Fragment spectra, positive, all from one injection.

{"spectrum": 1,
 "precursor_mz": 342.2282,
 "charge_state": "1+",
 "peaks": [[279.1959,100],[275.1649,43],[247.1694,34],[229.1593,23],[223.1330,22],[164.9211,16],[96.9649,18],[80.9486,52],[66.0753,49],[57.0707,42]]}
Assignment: Fragment formulas: 279.1959 C17H27O3+, 275.1649 C17H23O3+, 229.1593 C16H21O+, 57.0707 C4H9+. Likely formula C18H28O5 ([M+NH4]+, ion C18H32NO5+). tR 73 s. Energy setting: 27.5.

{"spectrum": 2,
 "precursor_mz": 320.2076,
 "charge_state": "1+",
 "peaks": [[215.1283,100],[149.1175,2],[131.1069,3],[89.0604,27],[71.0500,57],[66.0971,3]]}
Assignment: Fragments: 215.1283 C11H19O4+, 89.0604 C4H9O2+, 71.0500 C4H7O+. Composition C15H30NO6+; not identified further. tR 81 s. Energy setting: 27.5.

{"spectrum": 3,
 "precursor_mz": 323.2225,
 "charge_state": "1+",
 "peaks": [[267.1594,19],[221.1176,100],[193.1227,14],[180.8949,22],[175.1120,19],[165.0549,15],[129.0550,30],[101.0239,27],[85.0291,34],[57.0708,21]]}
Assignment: Fragments: 221.1176 C13H17O3+, 85.0291 C4H5O2+. Likely formula C19H30O4 ([M+H]+, ion C19H31O4+). tR 81 s. Energy setting: 27.5.

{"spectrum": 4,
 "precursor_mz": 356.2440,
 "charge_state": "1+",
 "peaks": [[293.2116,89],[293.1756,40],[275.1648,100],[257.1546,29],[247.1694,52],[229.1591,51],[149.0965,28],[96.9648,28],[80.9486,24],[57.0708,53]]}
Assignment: Peaks explained: 293.2116 C18H29O3+, 293.1756 C17H25O4+, 275.1648 C17H23O3+, 257.1546 C17H21O2+, 229.1591 C16H21O+, 57.0708 C4H9+. Likely formula C19H30O5 ([M+NH4]+, ion C19H34NO5+). tR 82 s. Energy setting: 27.5.

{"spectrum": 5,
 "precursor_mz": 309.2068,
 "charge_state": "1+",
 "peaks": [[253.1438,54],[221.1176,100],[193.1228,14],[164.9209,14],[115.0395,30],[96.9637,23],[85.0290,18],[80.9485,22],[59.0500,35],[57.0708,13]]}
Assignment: Fragment formulas: 253.1438 C14H21O4+, 221.1176 C13H17O3+, 59.0500 C3H7O+. Composition C18H29O4+; not identified further. tR 82 s. Energy setting: 27.5.

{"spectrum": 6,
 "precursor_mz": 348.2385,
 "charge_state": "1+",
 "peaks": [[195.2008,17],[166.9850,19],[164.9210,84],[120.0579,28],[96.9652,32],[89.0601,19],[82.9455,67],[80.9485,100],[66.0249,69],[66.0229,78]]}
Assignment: No confident match or formula. tR 84 s. Energy setting: 27.5.

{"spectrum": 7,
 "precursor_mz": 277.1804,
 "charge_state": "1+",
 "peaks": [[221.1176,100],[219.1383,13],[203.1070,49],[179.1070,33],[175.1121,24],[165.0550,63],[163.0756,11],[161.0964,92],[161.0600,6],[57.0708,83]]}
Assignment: Fragment formulas: 221.1176 C13H17O3+, 165.0550 C9H9O3+, 161.0964 C11H13O+, 57.0708 C4H9+. Composition C17H25O3+; not identified further. tR 87 s. Energy setting: 27.5.
Candidates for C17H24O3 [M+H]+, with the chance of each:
10% CC(C)(C)C1=CC(=CC(=O)CO)C=C(C(C)(C)C)C1=O
90% something else

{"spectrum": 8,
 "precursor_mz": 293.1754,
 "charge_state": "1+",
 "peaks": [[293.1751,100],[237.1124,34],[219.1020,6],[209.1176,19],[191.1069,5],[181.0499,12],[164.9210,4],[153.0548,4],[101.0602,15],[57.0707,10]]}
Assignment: Assigned ions: 237.1124 C13H17O4+, 209.1176 C12H17O3+. Composition C17H25O4+; not identified further. tR 92 s. Energy setting: 27.5.

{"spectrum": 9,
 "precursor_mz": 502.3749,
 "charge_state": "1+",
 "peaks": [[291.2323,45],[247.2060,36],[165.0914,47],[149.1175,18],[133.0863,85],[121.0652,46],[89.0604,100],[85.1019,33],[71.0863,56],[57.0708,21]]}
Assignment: Fragment formulas: 247.2060 C17H27O+, 165.0914 C10H13O2+, 121.0652 C8H9O+, 71.0863 C5H11+. Composition C27H52NO7+; not identified further. Class: Benzene and substituted derivatives. tR 139 s. Energy setting: 27.5.

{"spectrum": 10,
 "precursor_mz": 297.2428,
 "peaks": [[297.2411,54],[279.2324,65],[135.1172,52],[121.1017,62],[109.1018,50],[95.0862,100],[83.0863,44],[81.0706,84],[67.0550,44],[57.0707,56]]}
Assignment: Unassigned. tR 189 s. Energy setting: 27.5.

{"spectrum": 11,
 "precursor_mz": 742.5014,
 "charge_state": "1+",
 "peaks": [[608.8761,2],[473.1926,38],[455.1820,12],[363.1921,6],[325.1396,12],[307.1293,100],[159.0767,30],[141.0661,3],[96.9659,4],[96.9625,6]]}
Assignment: Not annotated. tR 199 s. Energy setting: 27.5.

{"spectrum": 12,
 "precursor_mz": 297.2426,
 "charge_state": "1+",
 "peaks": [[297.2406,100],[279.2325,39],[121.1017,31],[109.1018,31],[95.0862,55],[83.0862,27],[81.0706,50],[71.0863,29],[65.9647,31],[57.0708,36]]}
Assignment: No confident match or formula. tR 200 s. Energy setting: 27.5.

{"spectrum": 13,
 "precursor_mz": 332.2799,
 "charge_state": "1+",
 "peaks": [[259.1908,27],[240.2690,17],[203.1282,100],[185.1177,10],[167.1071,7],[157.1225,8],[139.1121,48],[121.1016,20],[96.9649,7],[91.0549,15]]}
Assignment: Assigned ions: 259.1908 C14H27O4+, 240.2690 C16H34N+, 203.1282 C10H19O4+, 157.1225 C9H17O2+, 139.1121 C9H15O+, 91.0549 C7H7+. Composition C18H38NO4+; not identified further. tR 213 s. Energy setting: 27.5.

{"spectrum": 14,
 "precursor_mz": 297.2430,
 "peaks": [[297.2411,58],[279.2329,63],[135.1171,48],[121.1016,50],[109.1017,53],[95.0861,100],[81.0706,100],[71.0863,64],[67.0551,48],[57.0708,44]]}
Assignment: Unassigned. tR 221 s. Energy setting: 27.5.

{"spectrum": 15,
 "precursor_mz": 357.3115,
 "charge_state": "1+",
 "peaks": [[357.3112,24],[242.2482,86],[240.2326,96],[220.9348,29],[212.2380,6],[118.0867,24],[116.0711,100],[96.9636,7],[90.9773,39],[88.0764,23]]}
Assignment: Assigned ions: 242.2482 C15H32NO+, 240.2326 C15H30NO+, 212.2380 C14H30N+, 118.0867 C5H12NO2+, 116.0711 C5H10NO2+, 88.0764 C4H10NO+. Composition C20H41N2O3+; not identified further. tR 226 s. Energy setting: 27.5.

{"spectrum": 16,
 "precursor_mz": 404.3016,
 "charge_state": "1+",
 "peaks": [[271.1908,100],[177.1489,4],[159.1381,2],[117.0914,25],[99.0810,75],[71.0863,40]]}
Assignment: Peaks explained: 271.1908 C15H27O4+, 117.0914 C6H13O2+, 99.0810 C6H11O+, 71.0863 C5H11+. Composition C21H42NO6+; not identified further. tR 229 s. Energy setting: 27.5.

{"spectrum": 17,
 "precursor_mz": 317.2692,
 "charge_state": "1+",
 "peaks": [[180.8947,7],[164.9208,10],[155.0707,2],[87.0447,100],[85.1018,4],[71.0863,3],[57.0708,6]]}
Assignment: Assigned ions: 87.0447 C4H7O2+, 57.0708 C4H9+. Likely formula C18H36O4 ([M+H]+, ion C18H37O4+). tR 246 s. Energy setting: 27.5.

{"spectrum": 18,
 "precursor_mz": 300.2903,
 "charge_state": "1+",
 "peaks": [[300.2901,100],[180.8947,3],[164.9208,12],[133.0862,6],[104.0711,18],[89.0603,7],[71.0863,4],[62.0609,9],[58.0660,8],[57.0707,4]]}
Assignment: Fragments: 104.0711 C4H10NO2+, 71.0863 C5H11+, 62.0609 C2H8NO+, 58.0660 C3H8N+, 57.0707 C4H9+. NAE 16:0, C18H37NO2, [M+H]+; N-acylethanolamine by its class-specific fragments. tR 248 s. Energy setting: 27.5.

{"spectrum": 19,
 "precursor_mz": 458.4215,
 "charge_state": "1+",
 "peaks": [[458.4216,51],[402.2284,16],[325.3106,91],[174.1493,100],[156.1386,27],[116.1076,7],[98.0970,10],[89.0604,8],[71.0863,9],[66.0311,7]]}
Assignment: Fragment formulas: 325.3106 C21H41O2+, 174.1493 C9H20NO2+. Composition C27H56NO4+; not identified further. tR 301 s. Energy setting: 27.5.

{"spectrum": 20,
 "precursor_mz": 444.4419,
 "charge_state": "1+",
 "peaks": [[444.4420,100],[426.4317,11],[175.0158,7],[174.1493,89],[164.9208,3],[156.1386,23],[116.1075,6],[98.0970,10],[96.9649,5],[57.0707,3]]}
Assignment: Likely formula C27H57NO3 ([M+H]+, ion C27H58NO3+). tR 314 s. Energy setting: 27.5.
Candidates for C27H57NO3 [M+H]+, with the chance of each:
10% CCCCCCCCCCCCCCCCCCOC(C)CN(CC(C)O)CC(C)O (in silico)
90% something else

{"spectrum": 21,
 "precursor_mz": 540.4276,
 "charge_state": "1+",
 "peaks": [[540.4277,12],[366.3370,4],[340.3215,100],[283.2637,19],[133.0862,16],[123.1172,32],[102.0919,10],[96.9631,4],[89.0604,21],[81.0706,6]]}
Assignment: Fragments: 340.3215 C21H42NO2+, 283.2637 C18H35O2+, 102.0919 C5H12NO+, 81.0706 C6H9+. Likely formula C31H57NO6 ([M+H]+, ion C31H58NO6+). tR 335 s. Energy setting: 27.5.
Candidates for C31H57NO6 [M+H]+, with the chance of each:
23% CCCCCCCCCCCCCCCC(=O)OCCN1C(C)(C)CC(OC(=O)CCC(=O)O)CC1(C)C (in silico)
77% something else

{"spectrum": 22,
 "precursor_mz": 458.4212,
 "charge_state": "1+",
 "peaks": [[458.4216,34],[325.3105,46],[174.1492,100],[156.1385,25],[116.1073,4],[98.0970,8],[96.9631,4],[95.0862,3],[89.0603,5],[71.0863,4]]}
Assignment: Assigned ions: 325.3105 C21H41O2+, 174.1492 C9H20NO2+. Composition C27H56NO4+; not identified further. Class: Fatty Acyls. tR 338 s. Energy setting: 27.5.

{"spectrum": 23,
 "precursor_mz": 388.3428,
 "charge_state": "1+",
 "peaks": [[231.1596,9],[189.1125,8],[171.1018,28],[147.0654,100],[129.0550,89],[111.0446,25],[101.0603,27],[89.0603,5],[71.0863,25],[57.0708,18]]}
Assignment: Peaks explained: 171.1018 C9H15O3+, 147.0654 C6H11O4+, 129.0550 C6H9O3+, 101.0603 C5H9O2+. Composition C22H46NO4+; not identified further. tR 340 s. Energy setting: 27.5.

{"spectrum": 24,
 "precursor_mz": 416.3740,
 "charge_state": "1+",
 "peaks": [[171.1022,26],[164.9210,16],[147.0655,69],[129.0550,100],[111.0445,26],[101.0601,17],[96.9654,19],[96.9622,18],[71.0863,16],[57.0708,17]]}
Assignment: Fragment formulas: 171.1022 C9H15O3+, 147.0655 C6H11O4+, 129.0550 C6H9O3+, 111.0445 C6H7O2+. Likely formula C24H46O4 ([M+NH4]+, ion C24H50NO4+). Class: Fatty Acyls. tR 342 s. Energy setting: 27.5.
Candidates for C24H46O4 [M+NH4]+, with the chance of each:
16% 1-O-pentadecyl 6-O-propan-2-yl hexanedioate, CCCCCCCCCCCCCCCOC(=O)CCCCC(=O)OC(C)C
3% bis(2-ethylheptyl) hexanedioate, CCCCCC(CC)COC(=O)CCCCC(=O)OCC(CC)CCCCC (in silico)
81% something else

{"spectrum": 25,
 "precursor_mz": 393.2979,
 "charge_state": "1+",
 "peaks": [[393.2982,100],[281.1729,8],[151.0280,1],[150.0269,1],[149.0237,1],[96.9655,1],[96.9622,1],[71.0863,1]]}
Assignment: Fragment formulas: 281.1729 C14H26NaO4+, 71.0863 C5H11+. [M+Na]+, C22H42O4, CCCCC(CC)COC(=O)CCCCC(=O)OCC(CC)CCCC, Di(2-ethylhexyl) adipate [level 2]. tR 342 s. Energy setting: 27.5.

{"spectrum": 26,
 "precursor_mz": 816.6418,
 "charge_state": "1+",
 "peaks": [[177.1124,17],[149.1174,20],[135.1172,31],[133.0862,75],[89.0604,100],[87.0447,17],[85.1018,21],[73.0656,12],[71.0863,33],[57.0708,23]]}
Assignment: Peaks explained: 133.0862 C6H13O3+, 89.0604 C4H9O2+. Likely formula C42H86O13 ([M+NH4]+, ion C42H90NO13+). tR 349 s. Energy setting: 27.5.
Candidates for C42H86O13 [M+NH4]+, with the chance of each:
49% CCCCCCCCCCCCCCCCCCOCCOCCOCCOCCOCCOCCOCCOCCOCCOCCOCCOCCO
51% something else

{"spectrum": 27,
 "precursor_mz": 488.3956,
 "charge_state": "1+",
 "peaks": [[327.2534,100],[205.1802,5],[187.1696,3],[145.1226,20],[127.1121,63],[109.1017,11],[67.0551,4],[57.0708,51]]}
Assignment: Composition C27H54NO6+; not identified further. Class: Glycerolipids. tR 403 s. Energy setting: 27.5.

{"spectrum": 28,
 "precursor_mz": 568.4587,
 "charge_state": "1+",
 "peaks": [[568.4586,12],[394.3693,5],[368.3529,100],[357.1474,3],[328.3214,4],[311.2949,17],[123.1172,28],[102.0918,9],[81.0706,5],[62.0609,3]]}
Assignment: Assigned ions: 368.3529 C23H46NO2+, 311.2949 C20H39O2+, 102.0918 C5H12NO+. Likely formula C33H61NO6 ([M+H]+, ion C33H62NO6+). tR 428 s. Energy setting: 27.5.
Candidates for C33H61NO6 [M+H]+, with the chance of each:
22% CCCCCCCCCCCCCCCCCC(=O)OCCN1C(C)(C)CC(OC(=O)CCC(=O)O)CC1(C)C (in silico)
78% something else

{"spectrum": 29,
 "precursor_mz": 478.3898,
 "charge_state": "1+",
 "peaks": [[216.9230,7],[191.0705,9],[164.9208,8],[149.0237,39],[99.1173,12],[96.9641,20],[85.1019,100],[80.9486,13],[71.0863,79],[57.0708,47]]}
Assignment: Assigned ions: 85.1019 C6H13+, 71.0863 C5H11+. Likely formula C29H48O4 ([M+NH4]+, ion C29H52NO4+). Class: Benzene and substituted derivatives. tR 438 s. Energy setting: 27.5.
Candidates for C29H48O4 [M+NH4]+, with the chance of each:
10% 1-O-decyl 2-O-undecyl benzene-1,2-dicarboxylate, CCCCCCCCCCCOC(=O)c1ccccc1C(=O)OCCCCCCCCCC
5% 2-O-octadecyl 1-O-propyl benzene-1,2-dicarboxylate, CCCCCCCCCCCCCCCCCCOC(=O)c1ccccc1C(=O)OCCC
85% something else

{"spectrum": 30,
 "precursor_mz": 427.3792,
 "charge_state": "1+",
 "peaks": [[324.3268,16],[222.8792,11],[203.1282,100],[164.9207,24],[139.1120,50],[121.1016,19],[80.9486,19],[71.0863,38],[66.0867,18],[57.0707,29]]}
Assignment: Assigned ions: 203.1282 C10H19O4+, 139.1120 C9H15O+, 71.0863 C5H11+. Likely formula C26H50O4 ([M+H]+, ion C26H51O4+). tR 455 s. Energy setting: 27.5.
Candidates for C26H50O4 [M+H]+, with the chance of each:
18% Dioctyl sebacate, CCCCCCCCOC(=O)CCCCCCCCC(=O)OCCCCCCCC
8% bis(6-methylheptyl) decanedioate, CC(C)CCCCCOC(=O)CCCCCCCCC(=O)OCCCCCC(C)C
6% bis (2ethylhexyl) sebacate, CCCCC(CC)COC(=O)CCCCCCCCC(=O)OCC(CC)CCCC
68% something else

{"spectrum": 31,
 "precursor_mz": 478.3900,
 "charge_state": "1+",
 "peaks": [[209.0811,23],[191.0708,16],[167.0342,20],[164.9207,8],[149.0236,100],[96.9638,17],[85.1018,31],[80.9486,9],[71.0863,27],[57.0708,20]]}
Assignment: Main product ions: 209.0811 C11H13O4+, 167.0342 C8H7O4+, 149.0236 C8H5O3+, 85.1018 C6H13+, 71.0863 C5H11+, 57.0708 C4H9+. Likely formula C29H48O4 ([M+NH4]+, ion C29H52NO4+). tR 460 s. Energy setting: 27.5.
Candidates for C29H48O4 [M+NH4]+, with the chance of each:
10% 1-O-decyl 2-O-undecyl benzene-1,2-dicarboxylate, CCCCCCCCCCCOC(=O)c1ccccc1C(=O)OCCCCCCCCCC
5% 2-O-octadecyl 1-O-propyl benzene-1,2-dicarboxylate, CCCCCCCCCCCCCCCCCCOC(=O)c1ccccc1C(=O)OCCC
85% something else

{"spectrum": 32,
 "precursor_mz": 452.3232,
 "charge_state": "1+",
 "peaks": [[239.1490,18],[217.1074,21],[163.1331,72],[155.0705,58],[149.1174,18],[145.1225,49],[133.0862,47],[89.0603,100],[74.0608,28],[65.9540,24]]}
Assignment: Fragment formulas: 163.1331 C8H19O3+, 155.0705 C8H11O3+, 89.0603 C4H9O2+. Composition C22H46NO8+; not identified further. tR 477 s. Energy setting: 27.5.

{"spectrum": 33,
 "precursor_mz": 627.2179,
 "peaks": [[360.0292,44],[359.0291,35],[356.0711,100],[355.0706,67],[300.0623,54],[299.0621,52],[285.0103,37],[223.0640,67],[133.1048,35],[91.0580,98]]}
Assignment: Not annotated. tR 486 s. Energy setting: 27.5.

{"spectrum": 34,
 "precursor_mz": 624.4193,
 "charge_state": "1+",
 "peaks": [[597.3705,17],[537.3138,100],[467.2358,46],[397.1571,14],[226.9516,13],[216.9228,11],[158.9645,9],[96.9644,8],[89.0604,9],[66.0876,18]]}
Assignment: Composition C38H59NO4P+; not identified further. This ion alone may not settle the call. tR 575 s. Energy setting: 27.5.

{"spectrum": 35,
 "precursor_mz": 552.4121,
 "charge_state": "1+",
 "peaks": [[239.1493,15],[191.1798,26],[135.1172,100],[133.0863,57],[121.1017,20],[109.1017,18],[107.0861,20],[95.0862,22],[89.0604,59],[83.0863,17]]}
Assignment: Main product ions: 133.0863 C6H13O3+, 89.0604 C4H9O2+. Tentative composition C28H58NO9+. tR 582 s. Energy setting: 27.5.

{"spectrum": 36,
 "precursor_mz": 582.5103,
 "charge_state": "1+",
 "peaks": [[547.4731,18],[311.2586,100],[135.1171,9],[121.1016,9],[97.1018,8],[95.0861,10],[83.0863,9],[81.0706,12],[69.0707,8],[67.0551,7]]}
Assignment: Fragments: 547.4731 C35H63O4+, 311.2586 C19H35O3+, 95.0861 C7H11+, 81.0706 C6H9+. Lipid: DG 16:1_16:1 (C35H64O5, [M+NH4]+). tR 633 s. Energy setting: 27.5.

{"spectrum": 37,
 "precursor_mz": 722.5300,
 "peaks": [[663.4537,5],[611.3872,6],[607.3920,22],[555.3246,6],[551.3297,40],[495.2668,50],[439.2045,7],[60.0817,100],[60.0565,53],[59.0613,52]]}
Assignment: Not annotated. tR 635 s. Energy setting: 27.5.

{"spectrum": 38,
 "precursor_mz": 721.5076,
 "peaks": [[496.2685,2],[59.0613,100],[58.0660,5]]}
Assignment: No annotation. tR 636 s. Energy setting: 27.5.

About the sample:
Organism or sample type: Homo sapiens
Instrument: Thermo Q Exactive Orbitrap
Study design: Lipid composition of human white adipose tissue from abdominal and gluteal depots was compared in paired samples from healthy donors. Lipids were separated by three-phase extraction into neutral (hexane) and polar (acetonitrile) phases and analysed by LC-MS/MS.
This injection: material: adipose tissue; extract: hexane phase (neutral lipids); clinical group: healthy; sample source: Gluteal WAT; chromatography: Reversed phase; Thermo Accucore C18 (150 x 2.1mm,2.6um)
Title: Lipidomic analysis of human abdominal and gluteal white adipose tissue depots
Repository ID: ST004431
